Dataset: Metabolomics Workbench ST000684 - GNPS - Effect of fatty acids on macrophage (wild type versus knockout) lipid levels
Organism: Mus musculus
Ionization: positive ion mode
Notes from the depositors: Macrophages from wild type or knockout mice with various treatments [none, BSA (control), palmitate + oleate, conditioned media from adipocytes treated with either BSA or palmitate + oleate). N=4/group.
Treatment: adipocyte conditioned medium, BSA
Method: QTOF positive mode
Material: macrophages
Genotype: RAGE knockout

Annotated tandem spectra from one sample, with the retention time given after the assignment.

{"spectrumId": "S1", "precursorMz": 756.5905, "z": "1+", "mzs": [337.2737, 364.2625, 365.3049, 367.3231, 390.2798, 392.2923, 393.3376, 420.3221, 516.3586, 573.4872, 615.5707, 697.4598, 738.5821, 756.5908], "intensities": [4, 4, 14, 4, 3, 8, 12, 1, 1, 1, 11, 2, 1, 100], "assignment": ["C21H37O3+", "", "C23H41O3+", "C26H41N+•", "C27H36NO+", "", "", "C22H47NO4P+", "", "C37H65O4+", "C41H75O3+", "", "C43H81NO6P+ loss of H2O", "C43H83NO7P+ (precursor)"]}
Interpretation: [M+H]+ of PE O-38:3, C43H82NO7P. (p = 0.97). Eluted at 463 s.

{"spectrumId": "S2", "precursorMz": 628.5512, "z": "1+", "mzs": [262.2509, 264.2703, 350.3413, 355.2845, 383.3130, 411.3449, 439.3764, 467.4086, 495.4441, 523.4673, 555.4915, 593.5330, 593.5550, 610.5918], "intensities": [6, 7, 7, 30, 86, 100, 24, 87, 20, 6, 5, 17, 11, 11], "assignment": ["C18H32N+", "", "C23H44NO+", "C21H39O4+", "C23H43O4+", "C25H47O4+", "C27H51O4+", "C29H55O4+", "C34H57NO+•", "", "", "", "", ""]}
Interpretation: [M+NH4]+ of TG 34:0, C37H70O6 (rule-based lipid annotation). Eluted at 495 s.

{"spectrumId": "S3", "precursorMz": 628.6021, "z": "1+", "mzs": [252.2679, 262.2525, 264.2683, 280.2624, 282.2785, 598.5876, 610.5890, 628.5999], "intensities": [3, 12, 40, 2, 7, 2, 16, 100], "assignment": ["C17H34N+", "C18H32N+", "C18H34N+", "C18H34NO+", "C18H36NO+", "C41H76NO+ loss of CH2O", "C42H76NO+ loss of H2O", ""]}
Interpretation: Ion formula C42H78NO2+; adduct and structure open. Class: Sphingolipids. (p = 0.99). Eluted at 483 s.

{"spectrumId": "S4", "precursorMz": 816.7073, "z": "1+", "mzs": [184.0732, 261.2267, 311.2567, 517.4242, 519.4435, 521.4558, 543.4505, 545.4541, 547.4702, 571.4717, 573.4821, 799.6749, 799.7116, 816.7073], "intensities": [1, 1, 2, 1, 2, 8, 1, 20, 16, 5, 3, 3, 1, 100], "assignment": ["", "", "C19H35O3+", "C33H57O4+", "", "C33H61O4+", "", "C35H61O4+", "C35H63O4+", "C37H63O4+", "", "C51H91O6+ loss of NH3", "", "C51H94NO6+ (precursor)"]}
Interpretation: triacylglycerol; TG 48:4; C51H90O6; [M+NH4]+. Eluted at 581 s.

{"spectrumId": "S5", "precursorMz": 606.6187, "z": "1+", "mzs": [254.2896, 266.2836, 284.2953, 340.3536, 588.5279, 588.6053, 589.5778, 606.6174], "intensities": [1, 13, 3, 6, 1, 17, 2, 100], "assignment": ["", "C18H36N+", "C18H38NO+", "", "", "C40H78NO+ loss of H2O", "", "C40H80NO2+ (precursor)"]}
Interpretation: Ion formula C40H80NO2+; adduct and structure open. Class: Sphingolipids. (p = 1.00). Eluted at 515 s.
Ranked candidates for C40H79NO2 [M+H]+: N-[(E,2S,3R)-3-hydroxyoctadec-4-en-2-yl]docosanamide, CCCCCCCCCCCCCC=CC(O)C(C)NC(=O)CCCCCCCCCCCCCCCCCCCCC, p=0.43; CCCCCCCCCCCCCC=CC(O)CCNC(=O)CCCCCCCCCCCCCCCCCCCCC (in silico), p=0.03; CCCCCCCCCCCCCC=CCC(CO)NC(=O)CCCCCCCCCCCCCCCCCCCCC (in silico), p=0.03; something else, p=0.51

{"spectrumId": "S6", "precursorMz": 622.6487, "z": "1+", "mzs": [264.2698, 268.2993, 286.3074, 311.2944, 338.3423, 354.3724, 587.5954, 604.6348, 605.6166], "intensities": [6, 54, 8, 8, 10, 20, 5, 100, 56], "assignment": ["", "C18H38N+", "", "C20H39O2+", "C22H44NO+", "C23H48NO+", "", "C41H82NO+ loss of H2O", ""]}
Interpretation: Likely formula C41H83NO2 ([M+H]+, ion C41H84NO2+). Class: Fatty Acyls. (p = 0.93). Eluted at 548 s.
Ranked candidates for C41H83NO2 [M+H]+: CCCCCCCCCCCCCCCCCCCCCCC(=O)NC(C)C(O)CCCCCCCCCCCCCCC (in silico), p=0.19; something else, p=0.81

{"spectrumId": "S7", "precursorMz": 972.7338, "z": "1+", "mzs": [264.2690, 612.6088, 630.6200, 648.6273, 792.6710, 954.7275, 972.7336], "intensities": [12, 11, 78, 12, 4, 90, 100], "assignment": ["C18H34N+", "C42H78NO+", "C42H80NO2+", "", "", "C54H100NO12+ loss of H2O", "C54H102NO13+ (precursor)"]}
Interpretation: C54H101NO13, seen as [M+H]+: Hex2Cer 18:1;O2/24:1. Double-bond positions are not determined. Eluted at 458 s.

{"spectrumId": "S8", "precursorMz": 672.5930, "z": "1+", "mzs": [313.2536, 387.2902, 389.3052, 637.5496, 654.6176, 655.5647, 672.5916], "intensities": [11, 27, 6, 26, 5, 100, 57], "assignment": ["C22H33O+", "C25H39O3+", "C25H41O3+", "", "", "C43H75O4+ loss of NH3", "C43H78NO4+ (precursor)"]}
Interpretation: Likely formula C43H74O4 ([M+NH4]+, ion C43H78NO4+). (p = 0.98). Eluted at 487 s.

{"spectrumId": "S9", "precursorMz": 804.7015, "z": "1+", "mzs": [413.2661, 414.2688, 507.4407, 519.4413, 533.4569, 535.4706, 545.4523, 547.4720, 559.4641, 561.4901, 787.6876, 804.7062], "intensities": [17, 16, 4, 4, 42, 4, 2, 20, 2, 8, 3, 100], "assignment": ["C26H37O4+", "", "C32H59O4+", "C33H59O4+", "C34H61O4+", "C34H63O4+", "C35H61O4+", "C35H63O4+", "", "C36H65O4+", "", "C50H94NO6+ (precursor)"]}
Interpretation: Likely formula C50H90O6 ([M+NH4]+, ion C50H94NO6+). Class: Glycerolipids. (p = 0.99). Eluted at 584 s.

{"spectrumId": "S10", "precursorMz": 646.6132, "z": "1+", "mzs": [262.2523, 264.2680, 282.2786, 387.2875, 610.5906, 611.5363, 628.6003, 629.5486, 646.6104], "intensities": [15, 34, 6, 5, 14, 6, 100, 15, 29], "assignment": ["C18H32N+", "C18H34N+", "C18H36NO+", "", "C42H76NO+ loss of 2 H2O", "", "C42H78NO2+ loss of H2O", "", "C42H80NO3+ (precursor)"]}
Interpretation: Fragments are those of a ceramide. Mass fits Cer 42:3;O2, C42H79NO3, as [M+H]+. Sum composition; the individual chains are not resolved. Eluted at 485 s.

{"spectrumId": "S11", "precursorMz": 646.6489, "z": "1+", "mzs": [252.2675, 264.2679, 266.2844, 278.2825, 282.2784, 292.3032, 296.2895, 616.6355, 628.6382, 646.6453], "intensities": [2, 17, 1, 7, 2, 1, 1, 2, 9, 100], "assignment": ["C17H34N+", "C18H34N+", "C18H36N+", "C19H36N+", "C18H36NO+", "", "", "C42H82NO+ loss of CH2O", "C43H82NO+ loss of H2O", "C43H84NO2+ (precursor)"]}
Interpretation: Ion formula C43H84NO2+; adduct and structure open. Class: Sphingolipids. (p = 0.99). Eluted at 545 s.

{"spectrumId": "S12", "precursorMz": 840.7024, "z": "1+", "mzs": [311.2386, 495.4388, 519.4383, 521.4556, 567.4471, 567.5566, 569.4543, 595.4728, 655.5649, 763.5024, 775.5396, 793.5606, 823.6776, 840.7073], "intensities": [1, 17, 1, 5, 1, 1, 1, 9, 17, 2, 2, 2, 3, 100], "assignment": ["", "C31H59O4+", "C33H59O4+", "C33H61O4+", "", "", "C37H61O4+", "C39H63O4+", "C43H75O4+", "", "", "", "C53H91O6+ loss of NH3", "C53H94NO6+ (precursor)"]}
Interpretation: Lipid: TG 50:6 (C53H90O6, [M+NH4]+). Sum composition; the individual chains are not resolved. Eluted at 580 s.

{"spectrumId": "S13", "precursorMz": 806.6076, "z": "1+", "mzs": [386.2715, 389.3046, 390.2757, 392.2924, 415.3202, 417.3330, 418.3062, 421.3251, 443.3469, 538.3246, 540.3383, 665.5858, 788.6003, 806.6060], "intensities": [1, 5, 6, 4, 10, 16, 3, 2, 1, 1, 1, 11, 1, 100], "assignment": ["", "C25H41O3+", "", "", "C27H43O3+", "C27H45O3+", "C22H45NO4P+", "", "", "C29H49NO6P+", "", "C45H77O3+", "", "C47H85NO7P+ (precursor)"]}
Interpretation: Likely formula C47H84NO7P ([M+H]+, ion C47H85NO7P+). Class: Glycerophospholipids. (p = 0.93). Eluted at 455 s.

{"spectrumId": "S14", "precursorMz": 642.5469, "z": "1+", "mzs": [240.2697, 385.2729, 625.5187], "intensities": [7, 100, 11], "assignment": ["", "C25H37O3+", "C41H69O4+ loss of NH3"]}
Interpretation: Ion formula C41H72NO4+; adduct and structure open. Class: Glycerolipids. (p = 1.00). Eluted at 472 s.

{"spectrumId": "S15", "precursorMz": 666.6003, "z": "1+", "mzs": [311.2547, 313.2719, 339.2897, 341.3049, 365.3042, 367.3197, 369.3347, 393.3343, 395.3531, 551.5034, 631.5642, 648.6422, 649.5790, 666.6010], "intensities": [4, 6, 10, 14, 10, 12, 4, 5, 6, 63, 88, 5, 6, 100], "assignment": ["", "C19H37O3+", "C21H39O3+", "C21H41O3+", "C23H41O3+", "C23H43O3+", "C23H45O3+", "C25H45O3+", "C25H47O3+", "C35H67O4+", "C41H75O4+ loss of H2O + NH3", "", "C41H77O5+ loss of NH3", "C41H80NO5+ (precursor)"]}
Interpretation: Likely formula C41H76O5 ([M+NH4]+, ion C41H80NO5+). Class: Glycerolipids. (p = 0.99). Eluted at 511 s.

{"spectrumId": "S16", "precursorMz": 842.7178, "z": "1+", "mzs": [311.2584, 313.2514, 493.4256, 495.4428, 521.4540, 545.4569, 547.4716, 571.4717, 573.4871, 597.4856, 599.5002, 657.5767, 825.6981, 842.7250], "intensities": [2, 1, 2, 5, 7, 1, 13, 13, 1, 10, 2, 2, 8, 100], "assignment": ["C19H35O3+", "C22H33O+", "C31H57O4+", "", "C33H61O4+", "C35H61O4+", "C35H63O4+", "C37H63O4+", "C37H65O4+", "C39H65O4+", "C39H67O4+", "C43H77O4+", "C53H93O6+ loss of NH3", "C53H96NO6+ (precursor)"]}
Interpretation: Ion formula C53H96NO6+; adduct and structure open. Class: Glycerolipids. (p = 1.00). Eluted at 585 s.

{"spectrumId": "S17", "precursorMz": 808.6195, "z": "1+", "mzs": [392.2928, 417.3369, 540.3457, 667.6016, 790.6234], "intensities": [44, 100, 7, 35, 4], "assignment": ["", "C27H45O3+", "C29H51NO6P+", "C45H79O3+", ""]}
Interpretation: Likely formula C47H86NO7P ([M+H]+, ion C47H87NO7P+). Class: Glycerophospholipids. (p = 0.99). Eluted at 479 s.

{"spectrumId": "S18", "precursorMz": 634.6153, "z": "1+", "mzs": [250.2504, 264.2670, 282.2774, 598.5919, 616.6013, 634.6099], "intensities": [11, 30, 4, 10, 100, 39], "assignment": ["", "C18H34N+", "C18H36NO+", "C41H76NO+ loss of 2 H2O", "C41H78NO2+ loss of H2O", "C41H80NO3+ (precursor)"]}
Interpretation: Fragments are those of a ceramide. Mass fits Cer 41:2;O2, C41H79NO3, as [M+H]+. Sum composition; the individual chains are not resolved. Eluted at 495 s.

{"spectrumId": "S19", "precursorMz": 600.5911, "z": "1+", "mzs": [313.2744, 327.2584, 341.3058, 383.3130, 415.2490, 565.5538, 583.5643, 600.5967], "intensities": [51, 5, 8, 6, 9, 100, 53, 20], "assignment": ["C19H37O3+", "", "", "", "", "C37H73O3+ loss of H2O + NH3", "C37H75O4+ loss of NH3", "C37H78NO4+ (precursor)"]}
Interpretation: Likely formula C37H74O4 ([M+NH4]+, ion C37H78NO4+). Class: Glycerolipids. (p = 0.98). Eluted at 530 s.

{"spectrumId": "S20", "precursorMz": 583.5628, "z": "1+", "mzs": [313.2716, 341.3065, 565.5543, 566.5541, 583.5685], "intensities": [65, 11, 100, 4, 64], "assignment": ["C19H37O3+", "", "C37H73O3+ loss of H2O", "", "C37H75O4+ (precursor)"]}
Interpretation: Ion formula C37H75O4+; adduct and structure open. Class: Glycerolipids. (p = 1.00). Eluted at 530 s.

{"spectrumId": "S21", "precursorMz": 770.6498, "z": "1+", "mzs": [250.2530, 264.2676, 572.5825, 590.5861, 608.6082, 629.5585, 629.5846, 752.6410], "intensities": [15, 8, 12, 50, 8, 8, 12, 100], "assignment": ["C17H32N+", "C18H34N+", "", "C39H76NO2+", "", "", "C42H77O3+", "C45H86NO7+ loss of H2O"]}
Interpretation: Likely formula C45H87NO8 ([M+H]+, ion C45H88NO8+). Class: Sphingolipids. (p = 0.96). Eluted at 457 s.

{"spectrumId": "S22", "precursorMz": 796.6677, "z": "1+", "mzs": [264.2678, 598.5952, 616.6000, 634.6135, 655.5653, 778.6554, 796.6599], "intensities": [21, 11, 46, 6, 5, 100, 66], "assignment": ["C18H34N+", "", "C41H78NO2+", "C41H80NO3+", "", "C47H88NO7+ loss of H2O", "C47H90NO8+ (precursor)"]}
Interpretation: Likely formula C47H89NO8 ([M+H]+, ion C47H90NO8+). Class: Sphingolipids. (p = 1.00). Eluted at 457 s.

{"spectrumId": "S23", "precursorMz": 668.6179, "z": "1+", "mzs": [311.2567, 313.2731, 339.2891, 369.3350, 395.3503, 397.3667, 553.5060, 633.5802, 651.5969, 668.6164], "intensities": [9, 4, 13, 15, 4, 12, 6, 100, 6, 62], "assignment": ["C19H35O3+", "C19H37O3+", "C21H39O3+", "C23H45O3+", "C25H47O3+", "C25H49O3+", "", "C41H77O4+ loss of H2O + NH3", "", "C41H82NO5+ (precursor)"]}
Interpretation: Likely formula C41H78O5 ([M+NH4]+, ion C41H82NO5+). Class: Glycerolipids. (p = 0.97). Eluted at 533 s.

{"spectrumId": "S24", "precursorMz": 630.6176, "z": "1+", "mzs": [252.2679, 264.2679, 282.2787, 600.6056, 612.6071, 630.6163], "intensities": [4, 40, 7, 3, 12, 100], "assignment": ["C17H34N+", "C18H34N+", "C18H36NO+", "C41H78NO+ loss of CH2O", "C42H78NO+ loss of H2O", ""]}
Interpretation: Ion formula C42H80NO2+; adduct and structure open. Class: Sphingolipids. (p = 1.00). Eluted at 508 s.

{"spectrumId": "S25", "precursorMz": 352.2469, "z": "1+", "mzs": [74.0973, 352.2487], "intensities": [100, 44], "assignment": ["C4H12N+", "C20H34NO4+ (precursor)"]}
Interpretation: Ion formula C20H34NO4+; adduct and structure open. (p = 0.95). Eluted at 586 s.

{"spectrumId": "S26", "precursorMz": 694.6332, "z": "1+", "mzs": [579.5322, 659.5906, 694.6371], "intensities": [100, 22, 14], "assignment": ["C37H71O4+", "", "C43H84NO5+ (precursor)"]}
Interpretation: Likely formula C43H80O5 ([M+NH4]+, ion C43H84NO5+). Class: Glycerolipids. (p = 0.96). Eluted at 536 s.

{"spectrumId": "S27", "precursorMz": 644.6370, "z": "1+", "mzs": [252.2693, 264.2661, 278.2831, 282.2774, 296.2889, 313.2755, 340.3586, 459.2825, 571.5295, 609.5784, 614.6182, 626.6080, 626.6280, 627.5494], "intensities": [7, 52, 32, 13, 6, 9, 5, 8, 6, 100, 10, 6, 12, 5], "assignment": ["C17H34N+", "", "C19H36N+", "C18H36NO+", "", "", "C22H46NO+", "", "", "", "C42H80NO+ loss of CH2O", "", "", ""]}
Interpretation: [M+H-H2O]+ of Cer 43:2;O2, C43H83NO3 (rule-based lipid annotation). Eluted at 520 s.
